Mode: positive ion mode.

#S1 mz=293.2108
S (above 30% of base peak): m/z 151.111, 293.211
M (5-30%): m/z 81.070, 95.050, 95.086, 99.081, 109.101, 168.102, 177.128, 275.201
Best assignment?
The ion is C18H29O3+. Eluted at 362 s.
Assigned peaks: 293.211 = C18H29O3+ (precursor); 275.201 = C18H27O2+ (H2O lost); 177.128 = C12H17O+ (C6H12O2 lost); 151.111 = C10H15O+ (C8H14O2 lost); 109.101 = C8H13+ (C10H16O3 lost); 99.081 = C6H11O+ (C12H18O2 lost); 95.086 = C7H11+ (C11H18O3 lost); 95.050 = C6H7O+ (C12H22O2 lost); 81.070 = C6H9+

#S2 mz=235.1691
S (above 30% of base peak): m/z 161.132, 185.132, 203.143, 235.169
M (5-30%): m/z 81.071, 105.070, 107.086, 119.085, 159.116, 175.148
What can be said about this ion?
The ion is C15H23O2+. Eluted at 363 s.
Assigned peaks: 235.169 = C15H23O2+ (precursor); 203.143 = C14H19O+ (CH4O lost); 185.132 = C14H17+ (CH6O2 lost); 175.148 = C13H19+ (C2H4O2 lost); 161.132 = C12H17+ (C3H6O2 lost); 159.116 = C12H15+ (C3H8O2 lost); 119.085 = C9H11+ (C6H12O2 lost); 107.086 = C8H11+ (C7H12O2 lost); 105.070 = C8H9+ (C7H14O2 lost); 81.071 = C6H9+ (C9H14O2 lost)

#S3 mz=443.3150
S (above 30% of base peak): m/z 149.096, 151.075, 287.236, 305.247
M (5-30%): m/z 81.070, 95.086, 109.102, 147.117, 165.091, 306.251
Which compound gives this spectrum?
Best ion formula, uncertain: C28H43O4+. Eluted at 364 s.
Assigned peaks: 305.247 = C20H33O2+ (C8H10O2 lost); 287.236 = C20H31O+ (C8H12O3 lost); 165.091 = C10H13O2+; 151.075 = C9H11O2+; 149.096 = C10H13O+; 147.117 = C11H15+; 109.102 = C8H13+; 95.086 = C7H11+; 81.070 = C6H9+

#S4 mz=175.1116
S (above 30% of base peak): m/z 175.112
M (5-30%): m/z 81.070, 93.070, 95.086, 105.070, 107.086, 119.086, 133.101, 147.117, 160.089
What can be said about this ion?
The ion is C12H15O+. Eluted at 364 s.
Assigned peaks: 175.112 = C12H15O+ (precursor); 160.089 = C11H12O+•; 147.117 = C11H15+ (CO lost); 133.101 = C10H13+ (C2H2O lost); 119.086 = C9H11+ (C3H4O lost); 107.086 = C8H11+ (C4H4O lost); 105.070 = C8H9+ (C4H6O lost); 95.086 = C7H11+ (C5H4O lost); 93.070 = C7H9+ (C5H6O lost); 81.070 = C6H9+ (C6H6O lost)

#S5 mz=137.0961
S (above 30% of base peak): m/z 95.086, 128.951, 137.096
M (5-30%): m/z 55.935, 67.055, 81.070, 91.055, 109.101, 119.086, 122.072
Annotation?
The ion is C9H13O+. Eluted at 368 s.
Assigned peaks: 137.096 = C9H13O+ (precursor); 122.072 = C8H10O+•; 119.086 = C9H11+ (H2O lost); 109.101 = C8H13+ (CO lost); 95.086 = C7H11+ (C2H2O lost); 91.055 = C7H7+ (C2H6O lost); 81.070 = C6H9+ (C3H4O lost); 67.055 = C5H7+ (C4H6O lost)

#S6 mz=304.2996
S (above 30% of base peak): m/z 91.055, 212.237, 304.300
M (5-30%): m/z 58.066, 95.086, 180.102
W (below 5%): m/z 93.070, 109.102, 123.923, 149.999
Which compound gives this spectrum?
Benzododecinium, CCCCCCCCCCCC[N+](C)(C)Cc1ccccc1 or a close isomer (C21H38N, [M]+). Eluted at 372 s.
Assigned peaks: 304.300 = C21H38N+ (precursor); 212.237 = C14H30N+ (C7H8 lost); 109.102 = C8H13+ (C13H25N lost); 95.086 = C7H11+; 93.070 = C7H9+; 91.055 = C7H7+; 58.066 = C3H8N+
Structure candidates for C21H38N [M]+, most likely first: 0.93 Benzododecinium, CCCCCCCCCCCC[N+](C)(C)Cc1ccccc1; 0.07 none of these

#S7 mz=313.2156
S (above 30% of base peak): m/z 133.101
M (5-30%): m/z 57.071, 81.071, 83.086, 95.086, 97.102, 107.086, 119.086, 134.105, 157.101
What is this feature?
The ion is C21H29O2+. Eluted at 377 s.
Assigned peaks: 157.101 = C12H13+ (C9H16O2 lost); 133.101 = C10H13+ (C11H16O2 lost); 119.086 = C9H11+ (C12H18O2 lost); 107.086 = C8H11+; 97.102 = C7H13+; 95.086 = C7H11+; 83.086 = C6H11+; 81.071 = C6H9+; 57.071 = C4H9+
Structure candidates for C21H28O2 [M+H]+, most likely first: 0.12 CC(=O)OC1CCC2C3CCc4cc(C)ccc4C3CCC12C; 0.08 CC(=O)OC1CCC2C3CCc4c(C)cccc4C3CCC12C; 0.80 none of these

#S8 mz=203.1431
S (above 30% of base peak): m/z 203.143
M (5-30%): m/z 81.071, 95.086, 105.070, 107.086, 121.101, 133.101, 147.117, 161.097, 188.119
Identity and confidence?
The ion is C14H19O+. Eluted at 378 s.
Assigned peaks: 203.143 = C14H19O+ (precursor); 188.119 = C13H16O+•; 161.097 = C11H13O+ (C3H6 lost); 147.117 = C11H15+ (C3H4O lost); 133.101 = C10H13+ (C4H6O lost); 121.101 = C9H13+ (C5H6O lost); 107.086 = C8H11+ (C6H8O lost); 105.070 = C8H9+ (C6H10O lost); 95.086 = C7H11+ (C7H8O lost); 81.071 = C6H9+ (C8H10O lost)

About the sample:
Organism or sample type: Rattus norvegicus
Acquired on: Q Exactive
Preparation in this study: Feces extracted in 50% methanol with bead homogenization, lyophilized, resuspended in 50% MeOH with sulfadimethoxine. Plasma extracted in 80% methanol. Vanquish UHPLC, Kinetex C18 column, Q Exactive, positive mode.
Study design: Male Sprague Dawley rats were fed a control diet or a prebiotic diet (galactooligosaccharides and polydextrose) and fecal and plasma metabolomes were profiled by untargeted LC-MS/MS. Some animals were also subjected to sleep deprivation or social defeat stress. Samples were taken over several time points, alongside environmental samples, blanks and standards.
Run details: material: feces; latitude and longitude as deposited: 42.06 N, 87.67 W; time: time point 3; sleep: ad libitum; method: C18 reverse phase, positive mode, Q Exactive; treatment: prebiotic diet (GOS and polydextrose); strain: Sprague Dawley; extract: methanol-water methanol-water (1:1)
Dataset: ONR Primary - Stool and Plasma
Keywords: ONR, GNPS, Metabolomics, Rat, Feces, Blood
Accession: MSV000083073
